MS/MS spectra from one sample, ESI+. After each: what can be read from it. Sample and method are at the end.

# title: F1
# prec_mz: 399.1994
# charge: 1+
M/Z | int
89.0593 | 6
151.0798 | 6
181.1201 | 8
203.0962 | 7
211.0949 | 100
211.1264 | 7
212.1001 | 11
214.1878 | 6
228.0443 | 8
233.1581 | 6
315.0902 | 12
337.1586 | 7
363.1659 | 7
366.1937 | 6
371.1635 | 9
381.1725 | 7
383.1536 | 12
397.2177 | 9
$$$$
Ion formula C18H32NaO8+; adduct and structure open. Another ion of the same compound would help confirm this. Retention time: 193 s.
Assigned peaks: 89.0593 C4H9O2+; 181.1201 C9H18NaO2+

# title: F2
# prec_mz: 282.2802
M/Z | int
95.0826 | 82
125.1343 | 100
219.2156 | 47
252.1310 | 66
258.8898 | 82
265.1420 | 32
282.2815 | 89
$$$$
Unknown. Retention time: 452 s.

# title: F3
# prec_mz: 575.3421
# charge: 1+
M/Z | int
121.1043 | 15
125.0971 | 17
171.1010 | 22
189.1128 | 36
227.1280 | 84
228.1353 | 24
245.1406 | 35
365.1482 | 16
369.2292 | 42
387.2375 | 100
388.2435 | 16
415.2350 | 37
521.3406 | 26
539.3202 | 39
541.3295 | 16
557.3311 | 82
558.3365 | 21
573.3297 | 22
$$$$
Ion C29H51O11+, likely [M+H]+ of C29H50O11; structure open. Class: Glycerolipids. Retention time: 319 s.
Assigned peaks: 125.0971 C8H13O+; 171.1010 C9H15O3+; 189.1128 C9H17O4+; 227.1280 C12H19O4+; 369.2292 C20H33O6+; 387.2375 C20H35O7+; 415.2350 C21H35O8+; 539.3202 C29H47O9+; 557.3311 C29H49O10+

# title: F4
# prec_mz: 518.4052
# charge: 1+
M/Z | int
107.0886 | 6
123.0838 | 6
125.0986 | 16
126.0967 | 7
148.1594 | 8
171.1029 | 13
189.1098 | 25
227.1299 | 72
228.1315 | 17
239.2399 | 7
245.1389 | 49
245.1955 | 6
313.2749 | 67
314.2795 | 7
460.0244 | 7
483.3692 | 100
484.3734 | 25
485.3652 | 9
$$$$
Ion formula C28H56NO7+; adduct and structure open. Class: Glycerolipids. Retention time: 485 s.
Assigned peaks: 171.1029 C12H13N+•; 227.1299 C15H17NO+•; 245.1389 C12H21O5+; 313.2749 C19H37O3+; 483.3692 C28H51O6+

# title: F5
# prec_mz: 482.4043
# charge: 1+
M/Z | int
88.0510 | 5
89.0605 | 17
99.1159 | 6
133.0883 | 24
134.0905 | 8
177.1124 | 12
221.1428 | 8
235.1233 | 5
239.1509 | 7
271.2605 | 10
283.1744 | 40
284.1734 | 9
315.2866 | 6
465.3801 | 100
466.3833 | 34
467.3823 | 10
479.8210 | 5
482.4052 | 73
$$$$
Ion formula C25H56NO7+; adduct and structure open. Class: Organooxygen compounds. Retention time: 422 s.
Assigned peaks: 99.1159 C7H15+; 283.1744 C12H27O7+; 465.3801 C25H53O7+; 482.4052 C25H56NO7+ precursor

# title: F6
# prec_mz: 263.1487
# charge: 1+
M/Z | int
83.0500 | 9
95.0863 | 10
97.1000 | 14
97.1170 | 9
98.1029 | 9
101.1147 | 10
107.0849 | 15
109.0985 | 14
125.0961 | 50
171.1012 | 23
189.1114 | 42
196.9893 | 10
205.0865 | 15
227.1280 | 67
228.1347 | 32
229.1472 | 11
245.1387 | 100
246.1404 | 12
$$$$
Ion C12H23O6+, likely [M+H]+ of C12H22O6; structure open. Class: Hydroxy acids and derivatives. Retention time: 186 s.
Assigned peaks: 83.0500 C5H7O+; 95.0863 C7H11+; 97.1000 C7H13+; 107.0849 C8H11+; 125.0961 C8H13O+; 171.1012 C9H15O3+; 189.1114 C9H17O4+; 227.1280 C12H19O4+; 245.1387 C12H21O5+

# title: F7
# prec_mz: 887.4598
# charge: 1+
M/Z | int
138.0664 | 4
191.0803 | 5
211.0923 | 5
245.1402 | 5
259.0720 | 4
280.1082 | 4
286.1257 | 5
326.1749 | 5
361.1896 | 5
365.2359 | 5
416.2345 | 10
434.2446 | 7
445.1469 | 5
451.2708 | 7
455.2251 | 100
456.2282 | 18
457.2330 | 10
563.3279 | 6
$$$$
Best ion formula, uncertain: C42H72NaO18+. Retention time: 265 s.
Assigned peaks: 211.0923 C9H16NaO4+; 451.2708 C25H39O7+; 563.3279 C24H51O14+

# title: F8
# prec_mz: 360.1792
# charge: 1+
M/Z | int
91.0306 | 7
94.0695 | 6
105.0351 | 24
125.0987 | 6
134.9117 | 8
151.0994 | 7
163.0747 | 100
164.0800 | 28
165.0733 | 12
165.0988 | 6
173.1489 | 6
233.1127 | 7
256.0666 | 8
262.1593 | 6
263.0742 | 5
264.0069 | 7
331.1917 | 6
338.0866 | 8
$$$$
Ion formula C20H26NO5+; adduct and structure open. Retention time: 376 s.
Assigned peaks: 163.0747 C10H11O2+; 262.1593 C19H20N+

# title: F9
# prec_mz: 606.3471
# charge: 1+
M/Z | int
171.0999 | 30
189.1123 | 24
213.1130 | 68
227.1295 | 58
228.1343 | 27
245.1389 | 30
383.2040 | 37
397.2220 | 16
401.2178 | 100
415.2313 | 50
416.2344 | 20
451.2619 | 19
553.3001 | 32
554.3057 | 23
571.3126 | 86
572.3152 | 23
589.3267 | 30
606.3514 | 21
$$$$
Ion formula C29H52NO12+; adduct and structure open. Class: Glycerolipids. Retention time: 313 s.
Assigned peaks: 189.1123 C9H17O4+; 213.1130 C11H17O4+; 227.1295 C15H17NO+•; 245.1389 C12H21O5+; 383.2040 C20H31O7+; 397.2220 C21H33O7+; 401.2178 C20H33O8+; 415.2313 C21H35O8+; 553.3001 C29H45O10+; 554.3057 C29H46O10+•; 571.3126 C29H47O11+; 606.3514 C29H52NO12+ precursor

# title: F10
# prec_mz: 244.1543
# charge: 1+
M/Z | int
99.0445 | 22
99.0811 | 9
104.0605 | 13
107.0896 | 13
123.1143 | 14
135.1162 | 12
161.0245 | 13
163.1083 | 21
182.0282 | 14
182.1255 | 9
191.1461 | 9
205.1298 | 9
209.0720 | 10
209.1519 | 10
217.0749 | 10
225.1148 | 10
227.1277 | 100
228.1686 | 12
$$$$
Ion formula C12H22NO4+; adduct and structure open. Retention time: 228 s.
Assigned peaks: 99.0445 C5H7O2+; 99.0811 C6H11O+; 135.1162 C10H15+; 227.1277 C12H19O4+

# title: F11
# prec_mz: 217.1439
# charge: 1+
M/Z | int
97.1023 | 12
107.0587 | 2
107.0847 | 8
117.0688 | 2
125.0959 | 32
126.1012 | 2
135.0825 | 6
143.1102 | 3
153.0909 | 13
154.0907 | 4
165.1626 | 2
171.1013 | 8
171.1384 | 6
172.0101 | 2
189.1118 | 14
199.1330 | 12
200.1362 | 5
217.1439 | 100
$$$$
Ion formula C11H21O4+; adduct and structure open. Retention time: 266 s.
Assigned peaks: 97.1023 C7H13+; 107.0847 C8H11+; 117.0688 C9H9+; 125.0959 C8H13O+; 153.0909 C9H13O2+; 171.1013 C9H15O3+; 171.1384 C10H19O2+; 189.1118 C9H17O4+; 199.1330 C11H19O3+; 217.1439 C11H21O4+ precursor

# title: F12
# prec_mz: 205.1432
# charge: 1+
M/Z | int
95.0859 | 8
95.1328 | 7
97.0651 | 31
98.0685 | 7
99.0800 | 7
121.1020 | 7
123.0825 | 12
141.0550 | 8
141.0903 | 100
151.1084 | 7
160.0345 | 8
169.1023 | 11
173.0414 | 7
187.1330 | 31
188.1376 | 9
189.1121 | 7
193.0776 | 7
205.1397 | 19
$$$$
Ion C10H21O4+, likely [M+H]+ of C10H20O4; structure open. Retention time: 170 s.
Assigned peaks: 95.0859 C7H11+; 97.0651 C6H9O+; 99.0800 C6H11O+; 121.1020 C9H13+; 141.0903 C8H13O2+; 187.1330 C10H19O3+; 189.1121 C9H17O4+

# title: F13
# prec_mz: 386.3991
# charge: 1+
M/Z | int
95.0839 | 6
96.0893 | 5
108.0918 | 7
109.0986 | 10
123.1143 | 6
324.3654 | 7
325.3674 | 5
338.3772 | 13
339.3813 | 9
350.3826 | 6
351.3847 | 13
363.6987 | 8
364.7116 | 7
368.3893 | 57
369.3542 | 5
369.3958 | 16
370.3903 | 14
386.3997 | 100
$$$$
Ion formula C24H52NO2+; adduct and structure open. Retention time: 466 s.
Assigned peaks: 338.3772 C23H48N+; 368.3893 C24H50NO+; 386.3997 C24H52NO2+ precursor

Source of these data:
Species named by the depositors: Homo sapiens
MS platform: maXis
Preparation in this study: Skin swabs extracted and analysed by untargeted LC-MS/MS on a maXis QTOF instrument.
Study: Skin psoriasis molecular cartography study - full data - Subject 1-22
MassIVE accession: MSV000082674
